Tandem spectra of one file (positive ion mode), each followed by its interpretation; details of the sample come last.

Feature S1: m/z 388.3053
peak(85.029, 100) C4H5O2+
peak(388.306, 54) C21H42NO5+ (precursor)
peak(60.081, 12) C3H10N+
peak(145.050, 9) C6H9O4+
peak(86.032, 5)
peak(103.039, 4)
peak(144.102, 4)
peak(311.220, 3)
peak(191.180, 2)
peak(329.232, 1)
Lipid: CAR 14:0;O (C21H41NO5, [M+H]+). Retention 4.6 min.

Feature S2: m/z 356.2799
peak(85.029, 100) C4H5O2+
peak(356.280, 41) C20H38NO4+ (precursor)
peak(60.081, 11) C3H10N+
peak(297.205, 7) C17H29O4+
peak(86.032, 4)
peak(97.101, 2)
peak(144.102, 2)
peak(83.086, 2)
peak(298.209, 2)
peak(111.117, 1)
Lipid: CAR 13:1 (C20H37NO4, [M+H]+). Retention 4.6 min.

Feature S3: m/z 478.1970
peak(478.198, 100) C26H28N3O6+ (precursor)
peak(297.123, 80) C17H17N2O3+
peak(460.187, 66) C26H26N3O5+
peak(450.203, 56) C25H28N3O5+
peak(461.190, 20)
peak(451.206, 17)
peak(298.131, 15) C17H18N2O3+•
peak(304.122, 14) C19H16N2O2+•
peak(343.135, 13) C23H19O3+
peak(271.113, 12) C20H15O+
Ion formula C26H28N3O6+; adduct and structure open. Confidence 0.91. Retention 4.6 min.

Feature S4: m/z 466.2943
peak(184.074, 100) C5H15NO4P+
peak(104.107, 76) C5H14NO+
peak(86.097, 16) C5H12N+
peak(466.293, 14) C22H45NO7P+ (precursor)
peak(185.077, 7)
peak(125.000, 7) C2H6O4P+
peak(448.283, 7) C22H43NO6P+
peak(105.112, 5)
peak(60.082, 4) C3H10N+
peak(283.230, 4)
Fragments are those of a lysophosphatidylcholine. Mass fits LPC 14:1, C22H44NO7P, as [M+H]+. Double-bond position and branching are not determined. Retention 4.6 min.

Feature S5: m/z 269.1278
peak(254.105, 100) C15H14N2O2+•
peak(269.128, 57) C16H17N2O2+ (precursor)
peak(226.110, 31) C14H14N2O+•
peak(239.082, 23) C14H11N2O2+
peak(241.134, 21) C15H17N2O+
peak(255.109, 21)
peak(225.106, 13)
peak(196.113, 10) C14H14N+
peak(211.090, 9)
peak(224.111, 8)
Ion C16H17N2O2+, likely [M+H]+ of C16H16N2O2; structure open. Confidence 0.93. Retention 4.7 min.
Chance of each structure for C16H16N2O2 [M+H]+: C=C1C=C(C)c2cc3c(C)cc(O)nc3c(O)c2N1C: 0.17; CC1=CC(C)N2C(=O)C3=C4C(C)=CC(C)N4C(=O)C3=C12: 0.08; CC1=C(C)CC2=C(C1)C(=O)c1nc(C)c(C)nc1C2=O: 0.08; CC1(C)C(=O)Nc2cc3c4c([nH]c3cc21)C(=O)CCC4 (in silico): 0.03; none of these: 0.64

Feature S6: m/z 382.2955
peak(382.295, 100) C22H40NO4+ (precursor)
peak(85.029, 99) C4H5O2+
peak(69.070, 65) C5H9+
peak(60.081, 24) C3H10N+
peak(109.101, 20) C8H13+
peak(123.117, 20) C9H15+
peak(365.215, 7)
peak(83.086, 7) C6H11+
peak(144.104, 7)
peak(86.033, 6)
Ion formula C22H40NO4+; adduct and structure open. Confidence 1.00. Retention 4.7 min.

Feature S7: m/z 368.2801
peak(85.029, 100) C4H5O2+
peak(368.280, 44) C21H38NO4+ (precursor)
peak(60.081, 14) C3H10N+
peak(95.086, 6) C7H11+
peak(81.071, 6) C6H9+
peak(189.167, 5)
peak(109.102, 5)
peak(123.118, 4)
peak(144.104, 4)
peak(86.033, 4)
Ion formula C21H38NO4+; adduct and structure open. Confidence 1.00. Retention 4.7 min.

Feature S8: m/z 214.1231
peak(214.123, 100) C14H16NO+ (precursor)
peak(108.045, 12) C6H6NO+
peak(109.053, 12) C6H7NO+•
peak(120.081, 8) C8H10N+
peak(121.089, 6) C8H11N+•
peak(199.102, 3)
peak(109.102, 2) C8H13+
peak(95.086, 2) C7H11+
peak(74.097, 1)
peak(84.961, 1)
Ion formula C14H16NO+; adduct and structure open. Confidence 1.00. Retention 4.7 min.

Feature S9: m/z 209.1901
peak(209.190, 100) C14H25O+ (precursor)
peak(153.128, 94) C10H17O+
peak(125.096, 45) C8H13O+
peak(95.086, 44) C7H11+
peak(135.117, 41) C10H15+
peak(83.086, 24) C6H11+
peak(107.086, 24) C8H11+
peak(109.101, 22) C8H13+
peak(57.070, 22) C4H9+
peak(85.101, 17) C6H13+
Ion formula C14H25O+; adduct and structure open. Confidence 1.00. Retention 4.7 min.
Chance of each structure for C14H26O2 [M+H-H2O]+: 2,4,7,9-Tetramethyl-5-decyne-4,7-diol, CC(C)CC(C)(O)C#CC(C)(O)CC(C)C: 0.30; none of these: 0.70

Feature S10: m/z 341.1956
peak(267.122, 100) C14H19O5+
peak(149.060, 53) C9H9O2+
peak(107.049, 52) C7H7O+
peak(163.112, 33) C11H15O+
peak(101.060, 18) C5H9O2+
peak(323.185, 17) C18H27O5+
peak(71.049, 17) C4H7O+
peak(83.049, 15) C5H7O+
peak(268.130, 15) C14H20O5+•
peak(184.076, 11)
Ion formula C18H29O6+; adduct and structure open. Class: Benzene and substituted derivatives. Confidence 1.00. Retention 4.7 min.

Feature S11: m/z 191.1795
peak(135.117, 100) C10H15+
peak(121.101, 29) C9H13+
peak(191.180, 25) C14H23+ (precursor)
peak(107.086, 23) C8H11+
peak(83.086, 17) C6H11+
peak(136.120, 12)
peak(119.086, 11) C9H11+
peak(93.070, 10) C7H9+
peak(149.133, 10) C11H17+
peak(109.101, 8) C8H13+
Ion formula C14H23+; adduct and structure open. Confidence 1.00. Retention 4.7 min.

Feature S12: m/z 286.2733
peak(268.263, 100) C17H34NO+
peak(286.273, 30) C17H36NO2+ (precursor)
peak(269.266, 25)
peak(100.076, 18) C5H10NO+
peak(86.060, 9) C4H8NO+
peak(121.101, 3)
peak(57.070, 2)
peak(71.086, 2)
peak(245.153, 2)
peak(118.086, 2)
Ion C17H36NO2+, likely [M+H]+ of C17H35NO2; structure open. Confidence 0.88. Retention 4.7 min.

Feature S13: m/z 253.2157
peak(83.086, 100) C6H11+
peak(69.070, 77) C5H9+
peak(57.070, 63) C4H9+
peak(95.086, 61) C7H11+
peak(179.143, 55) C12H19O+
peak(161.132, 55)
peak(81.070, 52) C6H9+
peak(71.086, 47) C5H11+
peak(109.101, 43) C8H13+
peak(97.101, 41) C7H13+
Ion formula C16H29O2+; adduct and structure open. Confidence 1.00. Retention 4.7 min.

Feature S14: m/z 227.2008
peak(69.070, 100) C5H9+
peak(95.086, 80) C7H11+
peak(57.070, 68) C4H9+
peak(97.101, 64) C7H13+
peak(81.070, 62) C6H9+
peak(83.086, 62) C6H11+
peak(109.101, 60) C8H13+
peak(135.117, 56)
peak(121.102, 51) C9H13+
peak(191.183, 50)
Ion formula C14H27O2+; adduct and structure open. Confidence 1.00. Retention 4.8 min.

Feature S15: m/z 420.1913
peak(405.169, 100) C23H23N3O4+•
peak(420.191, 97) C24H26N3O4+ (precursor)
peak(360.170, 83) C22H22N3O2+
peak(387.157, 52) C23H21N3O3+•
peak(402.182, 52) C24H24N3O3+
peak(406.172, 34)
peak(361.175, 27)
peak(345.149, 25) C23H21O3+
peak(183.044, 20) C12H7O2+
peak(403.190, 18) C24H25N3O3+•
Ion C24H26N3O4+, likely [M+H]+ of C24H25N3O4; structure open. Class: Tetrapyrroles and derivatives. Confidence 0.90. Retention 4.8 min.

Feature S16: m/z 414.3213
peak(85.029, 100) C4H5O2+
peak(414.322, 56) C23H44NO5+ (precursor)
peak(119.086, 33) C9H11+
peak(60.081, 12) C3H10N+
peak(145.050, 8) C6H9O4+
peak(95.086, 5) C7H11+
peak(86.032, 5)
peak(144.102, 4) C7H14NO2+
peak(69.070, 4)
peak(109.101, 4)
[M+H]+ of CAR 16:1;O, C23H43NO5 (rule-based lipid annotation). Retention 4.8 min.

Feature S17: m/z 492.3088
peak(184.074, 100) C5H15NO4P+
peak(104.107, 31) C5H14NO+
peak(86.097, 14) C5H12N+
peak(185.077, 7)
peak(492.308, 6) C24H47NO7P+ (precursor)
peak(125.000, 5) C2H6O4P+
peak(60.081, 4) C3H10N+
peak(184.051, 3)
peak(105.111, 3)
peak(309.247, 2)
Fragments are those of a lysophosphatidylcholine. Mass fits LPC 16:2, C24H46NO7P, as [M+H]+. Retention 4.8 min.

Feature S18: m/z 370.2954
peak(85.029, 100) C4H5O2+
peak(370.295, 37) C21H40NO4+ (precursor)
peak(60.081, 13) C3H10N+
peak(86.032, 5)
peak(311.221, 4) C18H31O4+
peak(144.102, 3)
peak(268.264, 3)
peak(191.180, 2)
peak(209.190, 2)
peak(109.101, 2)
acylcarnitine; CAR 14:1; C21H39NO4; [M+H]+. Retention 4.8 min.

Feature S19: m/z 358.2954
peak(85.029, 100) C4H5O2+
peak(358.295, 40) C20H40NO4+ (precursor)
peak(341.209, 17)
peak(60.081, 10) C3H10N+
peak(299.221, 7) C17H31O4+
peak(86.033, 4)
peak(109.102, 3)
peak(342.218, 2)
peak(337.077, 1)
peak(95.086, 1)
acylcarnitine; CAR 13:0; C20H39NO4; [M+H]+. Retention 4.8 min.

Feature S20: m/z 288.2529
peak(106.086, 100) C4H12NO2+
peak(135.117, 59) C10H15+
peak(95.086, 53) C7H11+
peak(88.076, 53) C4H10NO+
peak(109.101, 37) C8H13+
peak(153.128, 29) C10H17O+
peak(83.086, 19) C6H11+
peak(184.207, 19) C12H26N+
peak(107.087, 18)
peak(57.071, 17) C4H9+
Ion formula C16H34NO3+; adduct and structure open. Confidence 1.00. Retention 4.9 min.
Chance of each structure for C16H33NO3 [M+H]+: Lauryl diethanolamide, CCCCCCCCCCCC(=O)N(CCO)CCO: 0.12; N-(1,3-dihydroxy-2-methylpropan-2-yl)dodecanamide, CCCCCCCCCCCC(=O)NC(C)(CO)CO: 0.03; none of these: 0.85

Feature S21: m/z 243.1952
peak(95.086, 100) C7H11+
peak(109.101, 89) C8H13+
peak(243.195, 70) C14H27O3+ (precursor)
peak(83.086, 66) C6H11+
peak(97.101, 58) C7H13+
peak(81.070, 49) C6H9+
peak(123.117, 43) C9H15+
peak(69.070, 37) C5H9+
peak(125.096, 32) C8H13O+
peak(191.182, 28)
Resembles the [M+H]+ spectrum of FA 18:2;O (m/z 297.2424); the precursor differs by -C4H6. Ion C14H27O3+, neutral C14H26O3. The formula is firmer than the structure. Retention 4.9 min.

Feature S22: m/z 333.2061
peak(315.195, 100) C20H27O3+
peak(121.101, 95) C9H13+
peak(95.087, 42) C7H11+
peak(135.117, 37) C10H15+
peak(333.209, 33) C20H29O4+ (precursor)
peak(107.086, 26) C8H11+
peak(316.199, 24)
peak(109.102, 21) C8H13+
peak(93.071, 20) C7H9+
peak(81.071, 18) C6H9+
Ion formula C20H29O4+; adduct and structure open. Confidence 0.99. Retention 4.9 min.

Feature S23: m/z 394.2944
peak(85.028, 100) C4H5O2+
peak(394.296, 67) C23H40NO4+ (precursor)
peak(184.074, 24) C9H12O4+•
peak(60.081, 19) C3H10N+
peak(93.071, 15) C7H9+
peak(95.086, 14) C7H11+
peak(67.055, 11) C5H7+
peak(109.103, 10)
peak(107.087, 10) C8H11+
peak(264.271, 9) C18H34N+
Ion formula C23H40NO4+; adduct and structure open. Confidence 1.00. Retention 4.9 min.

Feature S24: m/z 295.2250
peak(81.070, 100) C6H9+
peak(277.216, 97) C18H29O2+
peak(95.086, 91) C7H11+
peak(67.055, 87) C5H7+
peak(71.086, 77) C5H11+
peak(109.101, 70) C8H13+
peak(97.101, 70) C7H13+
peak(125.096, 65) C8H13O+
peak(93.070, 58) C7H9+
peak(99.080, 57) C6H11O+
Ion formula C18H31O3+; adduct and structure open. Confidence 1.00. Retention 4.9 min.

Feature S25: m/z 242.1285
peak(242.129, 100) C14H16N3O+ (precursor)
peak(95.049, 63) C6H7O+
peak(139.087, 37) C7H11N2O+
peak(105.045, 22) C6H5N2+
peak(53.039, 16) C4H5+
peak(57.070, 15) C4H9+
peak(71.086, 12) C5H11+
peak(62.060, 11) C2H8NO+
peak(137.084, 9) C8H11NO+•
peak(95.086, 8) C7H11+
Ion C14H16N3O+, likely [M+H]+ of C14H15N3O; structure open. Confidence 0.96. Retention 5.0 min.

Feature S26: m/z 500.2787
peak(359.258, 100) C23H35O3+
peak(62.060, 84) C2H8NO+
peak(93.070, 40) C7H9+
peak(81.070, 39) C6H9+
peak(67.055, 38) C5H7+
peak(91.054, 38) C7H7+
peak(119.086, 36) C9H11+
peak(131.086, 36) C10H11+
peak(360.261, 33)
peak(87.044, 31) C4H7O2+
Ion formula C25H43NO7P+; adduct and structure open. Class: Glycerophospholipids. Confidence 1.00. Retention 5.0 min.

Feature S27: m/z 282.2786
peak(282.279, 100) C18H36NO+ (precursor)
peak(69.070, 17) C5H9+
peak(83.086, 13) C6H11+
peak(95.086, 13) C7H11+
peak(81.070, 12) C6H9+
peak(252.268, 11) C17H34N+
peak(264.269, 10) C18H34N+
peak(57.070, 10) C4H9+
peak(97.102, 10) C7H13+
peak(56.050, 9) C3H6N+
Ion formula C18H36NO+; adduct and structure open. Confidence 1.00. Retention 5.0 min.

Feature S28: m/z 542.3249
peak(184.074, 100) C5H15NO4P+
peak(104.107, 85) C5H14NO+
peak(86.097, 21) C5H12N+
peak(542.325, 10) C28H49NO7P+ (precursor)
peak(125.000, 8) C2H6O4P+
peak(185.077, 6)
peak(60.081, 5) C3H10N+
peak(105.110, 5)
peak(524.315, 4) C28H47NO6P+
peak(88.039, 2)
Lipid: LPC 20:5 (C28H48NO7P, [M+H]+). The chain is known only by its carbons and double bonds. Retention 5.0 min.

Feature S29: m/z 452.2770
peak(311.257, 100) C19H35O3+
peak(312.261, 25)
peak(62.060, 25) C2H8NO+
peak(104.107, 13)
peak(280.263, 9) C18H34NO+
peak(69.070, 7) C5H9+
peak(81.070, 7) C6H9+
peak(155.011, 7) C3H8O5P+
peak(83.086, 6) C6H11+
peak(95.086, 6) C7H11+
Fragments are those of a lysophosphatidylethanolamine. Mass fits LPE 16:1, C21H42NO7P, as [M+H]+. Retention 5.0 min.

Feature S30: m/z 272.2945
peak(272.294, 100) C17H38NO+ (precursor)
peak(62.060, 24) C2H8NO+
peak(57.070, 15) C4H9+
peak(71.086, 11) C5H11+
peak(135.082, 9)
peak(85.101, 8) C6H13+
peak(157.101, 7)
peak(69.070, 7) C5H9+
peak(137.096, 5)
peak(213.167, 4)
Ion C17H38NO+, likely [M+H]+ of C17H37NO; structure open. Confidence 0.90. Retention 5.0 min.
Chance of each structure for C17H37NO [M+H]+: CCCCCCCCCCCCCC(C)NCCO (in silico): 0.19; none of these: 0.81

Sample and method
Species: Mus musculus
Instrument: Q-Exactive
Preparation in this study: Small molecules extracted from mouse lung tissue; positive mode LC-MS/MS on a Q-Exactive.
Run details: material: lung tissue; latitude and longitude as deposited: 32.84 N, 117.26 W; method: positive mode LC-MS/MS, Q-Exactive; medium: high-fat diet; setting: On counter; time: 6 weeks; treatment: air control; genotype: LDLR knockout
Dataset: Mouse Lung Tissue Extract
MassIVE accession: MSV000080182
